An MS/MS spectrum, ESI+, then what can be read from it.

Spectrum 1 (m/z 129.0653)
strong (>30%): 42.0332 [C2H4N+ (C3H5NO2 lost)] 43.0169 [C2H3O+ (C3H6N2O lost)] 59.0599 [C2H7N2+ (C3H2O2 lost)]
medium (5-30%): 60.0445 [C2H6NO+ (C3H3NO lost)] 111.0903 46.0278 [CH4NO+ (C4H5NO lost)] 83.0604 [C4H7N2+ (CH2O2 lost)]
Best ion formula, uncertain: C5H9N2O2+. Eluted at 18.8 min.
Structure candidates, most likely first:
CC(=O)NCC(N)C(=O)O as [M+H-H2O]+ 0.09
N-(2-oxoazetidin-3-yl)acetamide, CC(=O)NC1CNC1=O as [M+H]+ 0.04
none of these 0.87

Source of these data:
Sample origin: Aspergillus section Flavi
MS platform: Agilent Quadrupole Time-of-Flight LC/MS
Preparation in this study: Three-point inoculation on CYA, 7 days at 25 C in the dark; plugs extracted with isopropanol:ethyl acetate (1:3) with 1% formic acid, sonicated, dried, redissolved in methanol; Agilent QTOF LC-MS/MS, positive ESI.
Time: 7 days
Extract: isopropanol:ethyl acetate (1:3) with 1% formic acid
Medium: Czapek yeast agar (CYA)
Material: agar culture plugs
Title: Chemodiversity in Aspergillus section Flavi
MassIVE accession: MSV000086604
